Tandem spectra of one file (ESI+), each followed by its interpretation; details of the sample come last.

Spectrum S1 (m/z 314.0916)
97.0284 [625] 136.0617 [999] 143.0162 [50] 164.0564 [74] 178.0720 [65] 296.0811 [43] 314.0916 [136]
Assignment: Main product ions: 178.0720 C7H8N5O+, 164.0564 C6H6N5O+, 136.0617 C5H6N5+, 97.0284 C5H5O2+. Level 2: 5'-Deoxy-5'-(methylsulfinyl)adenosine | C11H15N5O4S | [M+H]+ | CS(=O)CC1OC(n2cnc3c(N)ncnc32)C(O)C1O. Eluted at 0.4 min.

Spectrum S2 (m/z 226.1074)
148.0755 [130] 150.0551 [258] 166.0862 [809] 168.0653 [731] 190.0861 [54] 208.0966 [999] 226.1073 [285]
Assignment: Fragments: 208.0966 C11H14NO3+, 168.0653 C8H10NO3+, 166.0862 C9H12NO2+. Ion C11H16NO4+, likely [M+H]+ of C11H15NO4; structure open. Class: Pyridines and derivatives. Eluted at 0.4 min.
Structure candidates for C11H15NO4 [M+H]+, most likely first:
- 0.17 CCC1OCc2c(CO)cnc(CO)c2O1
- 0.11 CC(=O)CC(O)c1c(CO)cnc(C)c1O (in silico)
- 0.03 CC1(C)OCc2c(CO)cnc(CO)c2O1
- 0.69 something else

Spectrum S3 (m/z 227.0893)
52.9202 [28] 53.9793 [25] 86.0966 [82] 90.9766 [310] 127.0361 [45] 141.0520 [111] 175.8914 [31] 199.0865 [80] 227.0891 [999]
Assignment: No confident match or formula. Eluted at 2.5 min.

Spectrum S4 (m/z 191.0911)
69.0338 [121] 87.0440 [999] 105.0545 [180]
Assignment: Fragments: 105.0545 C4H9O3+, 87.0440 C4H7O2+, 69.0338 C4H5O+. Ion C8H15O5+, likely [M+H]+ of C8H14O5; structure open. Eluted at 3.1 min.
Structure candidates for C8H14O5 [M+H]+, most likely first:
- 0.22 CC(O)CC(=O)OC(C)CC(=O)O
- 0.78 something else

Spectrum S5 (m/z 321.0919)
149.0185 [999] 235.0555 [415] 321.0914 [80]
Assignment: No confident match or formula. Eluted at 3.2 min.

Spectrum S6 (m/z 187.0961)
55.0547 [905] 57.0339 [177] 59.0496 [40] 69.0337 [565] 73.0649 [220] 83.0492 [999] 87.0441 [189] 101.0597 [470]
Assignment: Main product ions: 83.0492 C5H7O+, 69.0337 C4H5O+, 55.0547 C4H7+. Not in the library, but it fragments like 3,4-dimethoxy-5-hydroxybenzaldehyde (COC(=CO)C(=CCC=O)OC) offset by +14.0157 = +CH2. Ion C9H15O4+, neutral C9H14O4. Most simply one more CH2 (methylated form or homolog), position undetermined. The link is tentative. Eluted at 3.4 min.

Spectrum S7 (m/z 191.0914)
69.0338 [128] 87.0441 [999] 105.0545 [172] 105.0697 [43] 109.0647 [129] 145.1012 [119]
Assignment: Peaks explained: 109.0647 C7H9O+, 105.0545 C4H9O3+, 87.0441 C4H7O2+, 69.0338 C4H5O+. Ion C8H15O5+, likely [M+H]+ of C8H14O5; structure open. Eluted at 3.5 min.
Structure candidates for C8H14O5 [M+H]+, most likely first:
- 0.21 CC(O)CC(=O)OC(C)CC(=O)O
- 0.79 something else

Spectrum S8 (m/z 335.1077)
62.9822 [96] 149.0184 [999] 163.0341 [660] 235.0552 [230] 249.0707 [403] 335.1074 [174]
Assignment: No confident match or formula. Eluted at 3.5 min.

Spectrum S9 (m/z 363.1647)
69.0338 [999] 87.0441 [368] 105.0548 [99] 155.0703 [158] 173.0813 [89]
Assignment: Ion C16H27O9+, likely [M+H]+ of C16H26O9; structure open. Class: Carboxylic acids and derivatives. Eluted at 3.8 min.
Structure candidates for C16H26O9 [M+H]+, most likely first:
- 0.62 CC(O)CC(=O)OC(C)CC(=O)OC(C)CC(=O)OC(C)CC(=O)O
- 0.38 something else

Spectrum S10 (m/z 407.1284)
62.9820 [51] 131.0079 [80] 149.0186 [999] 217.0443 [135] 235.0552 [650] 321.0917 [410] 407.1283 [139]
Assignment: No confident match or formula. Eluted at 3.8 min.

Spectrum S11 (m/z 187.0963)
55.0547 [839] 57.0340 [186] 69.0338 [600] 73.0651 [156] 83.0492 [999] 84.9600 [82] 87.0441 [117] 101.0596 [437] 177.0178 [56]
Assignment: Main product ions: 101.0596 C5H9O2+, 83.0492 C5H7O+, 69.0338 C4H5O+, 55.0547 C4H7+. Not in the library, but it fragments like 3,4-dimethoxy-5-hydroxybenzaldehyde (COC(=CO)C(=CCC=O)OC) offset by +14.0157 = +CH2. That gives C9H14O4 ([M+H]+). The scaffold is a hypothesis. Eluted at 4.0 min.

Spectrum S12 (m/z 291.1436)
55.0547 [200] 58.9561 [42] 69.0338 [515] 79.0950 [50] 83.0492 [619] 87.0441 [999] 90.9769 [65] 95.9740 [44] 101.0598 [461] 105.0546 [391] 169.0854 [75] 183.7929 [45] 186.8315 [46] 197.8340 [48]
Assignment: Peaks explained: 87.0441 C4H7O2+, 83.0492 C5H7O+, 69.0338 C4H5O+. Ion C13H23O7+, likely [M+H]+ of C13H22O7; structure open. Eluted at 4.0 min.

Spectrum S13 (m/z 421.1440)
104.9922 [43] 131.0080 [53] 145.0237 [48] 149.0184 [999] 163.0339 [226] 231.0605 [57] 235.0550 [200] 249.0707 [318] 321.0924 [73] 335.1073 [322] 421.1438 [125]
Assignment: Unknown. Eluted at 4.1 min.

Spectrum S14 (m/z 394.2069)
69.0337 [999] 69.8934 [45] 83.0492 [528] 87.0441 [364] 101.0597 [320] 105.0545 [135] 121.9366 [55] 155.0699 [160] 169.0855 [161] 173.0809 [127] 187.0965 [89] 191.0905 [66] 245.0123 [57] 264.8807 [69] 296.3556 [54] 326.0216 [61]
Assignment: Fragments: 87.0441 C4H7O2+, 83.0492 C5H7O+, 69.0337 C4H5O+. Ion C17H32NO9+, likely [M+NH4]+ of C17H28O9; structure open. Class: Carboxylic acids and derivatives. Eluted at 4.1 min.

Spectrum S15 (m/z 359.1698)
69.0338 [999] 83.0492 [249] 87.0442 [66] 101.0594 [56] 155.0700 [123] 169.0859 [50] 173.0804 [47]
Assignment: Fragment formulas: 155.0700 C8H11O3+, 87.0442 C4H7O2+, 83.0492 C5H7O+, 69.0338 C4H5O+. Ion formula probably C17H27O8+. Eluted at 4.1 min.

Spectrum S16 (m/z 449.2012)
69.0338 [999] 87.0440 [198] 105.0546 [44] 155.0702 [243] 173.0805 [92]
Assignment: Main product ions: 173.0805 C8H13O4+, 155.0702 C8H11O3+, 87.0440 C4H7O2+, 69.0338 C4H5O+. Ion formula C20H33O11+; adduct and structure open. Class: Carboxylic acids and derivatives. Eluted at 4.3 min.

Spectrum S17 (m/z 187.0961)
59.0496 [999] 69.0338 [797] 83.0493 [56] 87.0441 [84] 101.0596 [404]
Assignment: Peaks explained: 69.0338 C4H5O+, 59.0496 C3H7O+. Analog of Ethylene glycol diglycidyl ether (C(COCC1CO1)OCC1CO1); mass difference +12.0000, +C. Likely C9H14O4, observed as [M+H]+. Treat the relationship as a lead only. Eluted at 4.4 min.

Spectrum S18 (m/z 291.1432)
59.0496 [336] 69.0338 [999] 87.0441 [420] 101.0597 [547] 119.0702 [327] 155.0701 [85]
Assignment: Peaks explained: 101.0597 C5H9O2+, 69.0338 C4H5O+. Ion C13H23O7+, likely [M+H]+ of C13H22O7; structure open. Class: Carboxylic acids and derivatives. Eluted at 4.4 min.
Structure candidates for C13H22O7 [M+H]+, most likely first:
- 0.37 COC(=O)CC(C)OC(=O)CC(C)OC(=O)CC(C)O
- 0.04 3-[3-(4-hydroxybutanoyloxy)pentanoyloxy]butanoic acid, CCC(CC(=O)OC(C)CC(=O)O)OC(=O)CCCO
- 0.59 something else

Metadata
Source given for the study: environmental samples
MS platform: Q Exactive
Method: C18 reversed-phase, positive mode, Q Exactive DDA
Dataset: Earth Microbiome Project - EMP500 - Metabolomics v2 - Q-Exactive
